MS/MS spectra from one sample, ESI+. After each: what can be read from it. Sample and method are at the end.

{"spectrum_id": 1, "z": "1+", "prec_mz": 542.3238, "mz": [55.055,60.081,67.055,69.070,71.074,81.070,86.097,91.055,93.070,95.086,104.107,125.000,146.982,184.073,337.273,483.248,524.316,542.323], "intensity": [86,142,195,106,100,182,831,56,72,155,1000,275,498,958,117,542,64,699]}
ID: Composition C26H50NNaO7P+; not identified further. Likely class: Glycerophospholipids. Eluted at 6.3 min.
Fragment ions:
  55.055: C4H7+
  60.081: C3H10N+
  67.055: C5H7+
  69.070: C5H9+
  81.070: C6H9+
  86.097: C5H12N+
  91.055: C7H7+
  93.070: C7H9+
  95.086: C7H11+
  104.107: C5H14NO+
  146.982: C2H5NaO4P+
  337.273: C19H38NaO3+
  483.248: C23H41NaO7P+ (loss of C3H9N)
  542.323: precursor

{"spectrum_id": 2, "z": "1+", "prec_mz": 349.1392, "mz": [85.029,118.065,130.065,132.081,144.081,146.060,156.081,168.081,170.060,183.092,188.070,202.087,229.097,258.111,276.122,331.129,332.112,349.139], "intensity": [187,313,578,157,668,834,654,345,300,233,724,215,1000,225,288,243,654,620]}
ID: Ion C17H21N2O6+, likely [M+H]+ of C17H20N2O6; structure open. Eluted at 1.2 min.
Fragment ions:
  85.029: C4H5O2+
  118.065: C8H8N+
  130.065: C9H8N+
  132.081: C9H10N+
  144.081: C10H10N+
  146.060: C9H8NO+
  156.081: C11H10N+
  168.081: C12H10N+
  170.060: C11H8NO+
  183.092: C12H11N2+
  188.070: C11H10NO2+
  202.087: C12H12NO2+
  229.097: C13H13N2O2+
  258.111: C12H18O6+•
  331.129: C17H19N2O5+ (loss of H2O)
  332.112: C17H18NO6+ (loss of NH3)
  349.139: precursor

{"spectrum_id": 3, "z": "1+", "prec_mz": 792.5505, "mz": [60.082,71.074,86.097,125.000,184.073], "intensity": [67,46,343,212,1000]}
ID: Best ion formula, uncertain: C45H79NO8P+. Eluted at 9.4 min.
Fragment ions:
  60.082: C3H10N+
  86.097: C5H12N+
  125.000: C2H6O4P+
  184.073: C5H15NO4P+

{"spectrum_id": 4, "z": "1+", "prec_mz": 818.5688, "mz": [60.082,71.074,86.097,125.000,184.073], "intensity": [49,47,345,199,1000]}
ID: Composition C45H82NNaO8P+; not identified further. Eluted at 9.3 min.
Fragment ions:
  60.082: C3H10N+
  86.097: C5H12N+

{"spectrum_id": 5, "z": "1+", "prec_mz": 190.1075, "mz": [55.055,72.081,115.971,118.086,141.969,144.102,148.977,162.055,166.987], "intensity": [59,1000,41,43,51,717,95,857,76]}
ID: Composition C8H16NO4+; not identified further. Likely class: Carboxylic acids and derivatives. Eluted at 2.2 min.
Fragment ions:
  55.055: C4H7+
  72.081: C4H10N+
  118.086: C5H12NO2+ (loss of C3H4O2)
  144.102: C7H14NO2+ (loss of CH2O2)

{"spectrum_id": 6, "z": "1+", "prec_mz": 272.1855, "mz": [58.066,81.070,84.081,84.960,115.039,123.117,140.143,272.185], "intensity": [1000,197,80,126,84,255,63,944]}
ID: Ion C14H26NO4+, likely [M+H]+ of C14H25NO4; structure open. Likely class: Fatty Acyls. Eluted at 2.8 min.
Fragment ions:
  58.066: C3H8N+
  81.070: C6H9+
  84.081: C5H10N+
  115.039: C5H7O3+
  123.117: C9H15+
  140.143: C9H18N+
  272.185: precursor
Possible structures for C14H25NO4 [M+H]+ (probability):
  COC(=O)CCC(=O)OC1CC(C)(C)NC(C)(C)C1: 0.25
  CC1(C)CC(OC(=O)CCCC(=O)O)CC(C)(C)N1: 0.23
  CC(CC(=O)OC1CC(C)(C)NC(C)(C)C1)C(=O)O: 0.04
  not listed: 0.48

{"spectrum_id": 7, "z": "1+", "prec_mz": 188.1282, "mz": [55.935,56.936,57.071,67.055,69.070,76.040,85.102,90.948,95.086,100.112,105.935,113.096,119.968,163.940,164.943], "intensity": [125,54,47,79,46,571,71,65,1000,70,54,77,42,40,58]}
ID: Ion C9H18NO3+, likely [M+H]+ of C9H17NO3; structure open. Likely class: Carboxylic acids and derivatives. Eluted at 3.8 min.
Fragment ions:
  57.071: C4H9+
  67.055: C5H7+
  69.070: C5H9+
  76.040: C2H6NO2+
  85.102: C6H13+
  95.086: C7H11+ (loss of C2H7NO3)
  100.112: C6H14N+ (loss of C3H4O3)
  113.096: C7H13O+ (loss of C2H5NO2)
Possible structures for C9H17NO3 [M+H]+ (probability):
  N-Heptanoylglycine, CCCCCCC(=O)NCC(=O)O: 0.09
  4-methylhexanoylglycine, CCC(C)CCC(=O)NCC(=O)O: 0.07
  not listed: 0.84

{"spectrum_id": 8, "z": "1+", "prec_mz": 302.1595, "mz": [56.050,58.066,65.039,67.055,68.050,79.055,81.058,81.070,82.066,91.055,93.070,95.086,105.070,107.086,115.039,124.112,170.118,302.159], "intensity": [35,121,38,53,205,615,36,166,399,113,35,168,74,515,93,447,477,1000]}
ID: Precursor ion composition C14H24NO6+; no structure assigned. Eluted at 2.6 min.
Fragment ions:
  56.050: C3H6N+
  58.066: C3H8N+
  65.039: C5H5+
  67.055: C5H7+
  68.050: C4H6N+
  79.055: C6H7+
  81.070: C6H9+
  82.066: C5H8N+
  91.055: C7H7+
  93.070: C7H9+
  95.086: C7H11+
  105.070: C8H9+
  107.086: C8H11+
  115.039: C5H7O3+
  124.112: C8H14N+
  170.118: C9H16NO2+
  302.159: precursor

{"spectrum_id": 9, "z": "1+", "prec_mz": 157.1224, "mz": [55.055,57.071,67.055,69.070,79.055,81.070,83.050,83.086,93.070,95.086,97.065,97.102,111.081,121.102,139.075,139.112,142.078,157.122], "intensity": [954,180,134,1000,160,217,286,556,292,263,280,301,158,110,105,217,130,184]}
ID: Ion C9H17O2+, likely [M+H]+ of C9H16O2; structure open. Likely class: Lactones. Eluted at 0.1 min.
Fragment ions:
  55.055: C4H7+
  57.071: C4H9+
  67.055: C5H7+ (loss of C4H10O2)
  69.070: C5H9+ (loss of C4H8O2)
  79.055: C6H7+ (loss of C3H10O2)
  81.070: C6H9+ (loss of C3H8O2)
  83.050: C5H7O+ (loss of C4H10O)
  83.086: C6H11+ (loss of C3H6O2)
  93.070: C7H9+ (loss of C2H8O2)
  95.086: C7H11+ (loss of C2H6O2)
  97.065: C6H9O+ (loss of C3H8O)
  97.102: C7H13+ (loss of C2H4O2)
  111.081: C7H11O+ (loss of C2H6O)
  121.102: C9H13+ (loss of 2 H2O)
  139.112: C9H15O+ (loss of H2O)
  157.122: precursor
Possible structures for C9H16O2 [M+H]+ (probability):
  Hept-trans-2-en-1-yl acetate, CCCCC=CCOC(C)=O: 0.07
  hex-2-en-1-yl propanoate, CCCC=CCOC(=O)CC: 0.06
  Delta-nonalactone, CCCCC1CCCC(=O)O1: 0.04
  Allyl hexanoate, C=CCOC(=O)CCCCC: 0.03
  not listed: 0.80

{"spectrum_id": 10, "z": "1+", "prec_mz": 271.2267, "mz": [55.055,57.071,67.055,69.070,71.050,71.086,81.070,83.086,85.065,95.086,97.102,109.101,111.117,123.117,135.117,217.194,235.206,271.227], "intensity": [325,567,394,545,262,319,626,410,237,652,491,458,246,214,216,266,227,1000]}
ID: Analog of FA 16:1; mass difference +15.9949, +O. Formula C16H30O3, [M+H]+. Reads as an extra oxygen (hydroxylated or oxidized form). Treat the relationship as a lead only. Eluted at 6.8 min.
Fragment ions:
  55.055: C4H7+
  57.071: C4H9+
  67.055: C5H7+
  69.070: C5H9+
  71.050: C4H7O+
  71.086: C5H11+
  81.070: C6H9+
  83.086: C6H11+
  85.065: C5H9O+
  95.086: C7H11+
  97.102: C7H13+
  109.101: C8H13+
  111.117: C8H15+
  123.117: C9H15+
  135.117: C10H15+
  271.227: precursor

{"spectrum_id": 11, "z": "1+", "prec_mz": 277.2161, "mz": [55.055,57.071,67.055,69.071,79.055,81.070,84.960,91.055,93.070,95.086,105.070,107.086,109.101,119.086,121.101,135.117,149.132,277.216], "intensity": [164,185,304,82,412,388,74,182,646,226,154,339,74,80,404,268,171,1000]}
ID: Composition C18H29O2+; not identified further. Likely class: Fatty Acyls. Eluted at 6.9 min.
Fragment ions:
  55.055: C4H7+
  57.071: C4H9+
  67.055: C5H7+
  69.071: C5H9+
  79.055: C6H7+
  81.070: C6H9+
  91.055: C7H7+
  93.070: C7H9+
  95.086: C7H11+
  105.070: C8H9+
  107.086: C8H11+
  109.101: C8H13+
  119.086: C9H11+
  121.101: C9H13+
  135.117: C10H15+
  149.132: C11H17+
  277.216: precursor

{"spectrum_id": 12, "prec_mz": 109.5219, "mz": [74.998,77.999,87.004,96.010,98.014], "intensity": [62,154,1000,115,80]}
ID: Unknown. Eluted at 4.1 min.

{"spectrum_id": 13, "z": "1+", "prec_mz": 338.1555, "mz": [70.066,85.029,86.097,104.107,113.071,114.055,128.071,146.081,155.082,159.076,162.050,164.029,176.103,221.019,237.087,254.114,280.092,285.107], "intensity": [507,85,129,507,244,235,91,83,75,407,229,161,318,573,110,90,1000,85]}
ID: Ion C12H24N3O8+, likely [M+H]+ of C12H23N3O8; structure open. Eluted at 0.4 min.
Fragment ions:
  70.066: C4H8N+
  85.029: C4H5O2+
  86.097: C5H12N+
  104.107: C5H14NO+
  113.071: C5H9N2O+
  114.055: C5H8NO2+
  128.071: C6H10NO2+
  146.081: C6H12NO3+
  155.082: C7H11N2O2+
  159.076: C6H11N2O3+
  176.103: C6H14N3O3+
  237.087: C11H13N2O4+
  254.114: C11H16N3O4+ (loss of CH8O4)
Possible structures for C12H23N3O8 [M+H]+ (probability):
  NC(=O)NCCCC(NC1OC(CO)C(O)C(O)C1O)C(=O)O: 0.21
  NC(=O)NCCCC(NC(C=O)C(O)C(O)C(O)CO)C(=O)O (in silico): 0.03
  not listed: 0.76

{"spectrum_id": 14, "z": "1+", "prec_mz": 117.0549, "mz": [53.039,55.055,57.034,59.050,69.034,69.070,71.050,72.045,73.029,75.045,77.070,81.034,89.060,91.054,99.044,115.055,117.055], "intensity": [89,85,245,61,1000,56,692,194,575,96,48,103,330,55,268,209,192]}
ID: Ion C5H9O3+, likely [M+H]+ of C5H8O3; structure open. Eluted at 0.2 min.
Fragment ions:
  53.039: C4H5+ (loss of CH2O2 + H2O)
  55.055: C4H7+ (loss of CH2O3)
  57.034: C3H5O+ (loss of C2H4O2)
  59.050: C3H7O+ (loss of C2H2O2)
  69.034: C4H5O+ (loss of CH4O2)
  71.050: C4H7O+ (loss of CH2O2)
  73.029: C3H5O2+ (loss of C2H4O)
  75.045: C3H7O2+ (loss of C2H2O)
  81.034: C5H5O+ (loss of 2 H2O)
  89.060: C4H9O2+ (loss of CO)
  99.044: C5H7O2+ (loss of H2O)
  117.055: precursor
Possible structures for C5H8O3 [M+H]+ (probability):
  2-(hydroxymethyl)-2,3-dihydrofuran-3-ol, OCC1OC=CC1O: 0.08
  3,7-dioxabicyclo[4.1.0]heptan-5-ol, OC1COCC2OC12: 0.04
  not listed: 0.88

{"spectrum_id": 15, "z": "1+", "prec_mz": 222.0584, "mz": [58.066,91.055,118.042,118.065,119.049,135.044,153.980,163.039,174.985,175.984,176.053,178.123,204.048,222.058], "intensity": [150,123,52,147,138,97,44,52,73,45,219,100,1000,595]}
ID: Ion C11H12NO2S+, likely [M+H]+ of C11H11NO2S; structure open. Eluted at 4.0 min.
Fragment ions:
  58.066: C3H8N+
  91.055: C7H7+
  118.065: C8H8N+
  119.049: C8H7O+
  135.044: C8H7O2+ (loss of C3H5NS)
  176.053: C10H10NS+ (loss of CH2O2)
  204.048: C11H10NOS+ (loss of H2O)
  222.058: precursor
Possible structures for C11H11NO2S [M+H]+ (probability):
  4-(1,3-benzothiazol-2-yl)butanoic acid, O=C(O)CCCc1nc2ccccc2s1: 0.20
  not listed: 0.80

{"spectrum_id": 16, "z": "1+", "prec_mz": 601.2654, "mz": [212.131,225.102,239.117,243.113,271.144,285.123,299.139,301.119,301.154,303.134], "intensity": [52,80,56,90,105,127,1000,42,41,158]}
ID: Composition C33H37N4O7+; not identified further. Likely class: Tetrapyrroles and derivatives. Eluted at 5.4 min.
Fragment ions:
  225.102: C14H13N2O+
  243.113: C14H15N2O2+
  271.144: C16H19N2O2+
  285.123: C16H17N2O3+
  299.139: C17H19N2O3+
  301.119: C16H17N2O4+
  303.134: C16H19N2O4+

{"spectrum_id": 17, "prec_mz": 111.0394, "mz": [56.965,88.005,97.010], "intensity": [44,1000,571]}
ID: Unassigned. Eluted at 0.7 min.

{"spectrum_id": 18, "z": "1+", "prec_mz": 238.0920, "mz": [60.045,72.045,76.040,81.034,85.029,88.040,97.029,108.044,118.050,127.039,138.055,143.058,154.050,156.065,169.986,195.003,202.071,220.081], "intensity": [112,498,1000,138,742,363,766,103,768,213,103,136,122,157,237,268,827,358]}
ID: Ion C8H16NO7+, likely [M+H]+ of C8H15NO7; structure open. Eluted at 0.4 min.
Fragment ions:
  60.045: C2H6NO+
  72.045: C3H6NO+
  76.040: C2H6NO2+
  81.034: C5H5O+
  85.029: C4H5O2+
  88.040: C3H6NO2+
  97.029: C5H5O2+
  108.044: C6H6NO+
  118.050: C4H8NO3+
  127.039: C6H7O3+
  138.055: C7H8NO2+
  154.050: C7H8NO3+ (loss of CH8O4)
  156.065: C7H10NO3+ (loss of CH6O4)
  202.071: C8H12NO5+ (loss of 2 H2O)
  220.081: C8H14NO6+ (loss of H2O)
Possible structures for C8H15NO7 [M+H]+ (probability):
  O=C(O)CNC1OC(CO)C(O)C(O)C1O: 0.18
  O=C(O)CNC(CO)C(=O)C(O)C(O)CO (in silico): 0.04
  N-(1-deoxy-fructopyranos-1-yl)glycine betaine, O=C(O)CNCC1(O)OCC(O)C(O)C1O: 0.04
  not listed: 0.74

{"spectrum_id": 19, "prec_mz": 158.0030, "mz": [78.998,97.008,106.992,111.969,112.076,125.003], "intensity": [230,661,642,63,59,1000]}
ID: No annotation. Eluted at 1.1 min.

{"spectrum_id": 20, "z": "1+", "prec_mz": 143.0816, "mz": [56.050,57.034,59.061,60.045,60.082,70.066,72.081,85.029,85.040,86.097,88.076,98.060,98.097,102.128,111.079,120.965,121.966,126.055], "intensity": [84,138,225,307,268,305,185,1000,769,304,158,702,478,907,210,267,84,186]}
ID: Composition C6H11N2O2+; not identified further. Eluted at 10.9 min.
Fragment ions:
  56.050: C3H6N+ (loss of C3H5NO2)
  57.034: C3H5O+ (loss of C3H6N2O)
  59.061: C2H7N2+ (loss of C4H4O2)
  60.045: C2H6NO+ (loss of C4H5NO)
  60.082: C3H10N+ (loss of C3HNO2)
  70.066: C4H8N+ (loss of C2H3NO2)
  72.081: C4H10N+ (loss of C2HNO2)
  85.029: C4H5O2+ (loss of C2H6N2)
  85.040: C3H5N2O+ (loss of C3H6O)
  88.076: C4H10NO+ (loss of C2HNO)
  98.060: C5H8NO+ (loss of CH3NO)
  126.055: C6H8NO2+ (loss of NH3)

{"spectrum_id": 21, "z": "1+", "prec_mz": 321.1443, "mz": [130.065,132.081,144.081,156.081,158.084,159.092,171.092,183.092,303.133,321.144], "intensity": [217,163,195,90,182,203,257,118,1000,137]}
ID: Ion C16H21N2O5+; neutral C16H20N2O5, RDBE 8; structure open. Eluted at 1.2 min.
Fragment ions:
  130.065: C9H8N+
  132.081: C9H10N+
  144.081: C10H10N+
  156.081: C11H10N+
  158.084: C10H10N2+•
  159.092: C10H11N2+
  171.092: C11H11N2+
  183.092: C12H11N2+
  303.133: C16H19N2O4+ (loss of H2O)
  321.144: precursor

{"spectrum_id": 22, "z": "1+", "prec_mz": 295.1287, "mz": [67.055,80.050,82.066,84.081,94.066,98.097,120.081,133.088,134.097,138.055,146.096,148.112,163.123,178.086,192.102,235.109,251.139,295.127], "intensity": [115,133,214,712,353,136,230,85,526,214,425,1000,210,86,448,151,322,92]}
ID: Best ion formula, uncertain: C14H19N2O5+. Likely class: Carboxylic acids and derivatives. Eluted at 2.9 min.
Fragment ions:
  67.055: C5H7+
  80.050: C5H6N+
  82.066: C5H8N+
  84.081: C5H10N+
  94.066: C6H8N+
  98.097: C6H12N+
  120.081: C8H10N+
  134.097: C9H12N+
  138.055: C7H8NO2+
  146.096: C10H12N+
  148.112: C10H14N+
  163.123: C10H15N2+
  178.086: C10H12NO2+
  192.102: C11H14NO2+
  235.109: C12H15N2O3+ (loss of C2H4O2)
  251.139: C13H19N2O3+ (loss of CO2)
  295.127: precursor

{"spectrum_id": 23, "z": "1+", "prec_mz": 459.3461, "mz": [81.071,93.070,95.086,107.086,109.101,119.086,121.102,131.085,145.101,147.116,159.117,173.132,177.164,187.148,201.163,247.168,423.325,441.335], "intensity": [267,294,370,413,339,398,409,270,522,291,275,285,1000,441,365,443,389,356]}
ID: Ion C29H47O4+, likely [M+H]+ of C29H46O4; structure open. Eluted at 7.1 min.
Fragment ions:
  81.071: C6H9+
  93.070: C7H9+
  95.086: C7H11+
  107.086: C8H11+
  109.101: C8H13+
  119.086: C9H11+
  121.102: C9H13+
  131.085: C10H11+
  145.101: C11H13+
  147.116: C11H15+
  159.117: C12H15+
  173.132: C13H17+
  177.164: C13H21+
  187.148: C14H19+
  201.163: C15H21+
  423.325: C29H43O2+ (loss of 2 H2O)

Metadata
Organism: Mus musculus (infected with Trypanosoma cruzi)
MS platform: Q Exactive
Latitude and longitude as deposited: 35.19 N, 97.44 W
Health: chronic Chagas disease
Treatment: untreated
Extract: methanol (100%)
Method: polar C18, positive mode, Q Exactive
Material: blood plasma
Project: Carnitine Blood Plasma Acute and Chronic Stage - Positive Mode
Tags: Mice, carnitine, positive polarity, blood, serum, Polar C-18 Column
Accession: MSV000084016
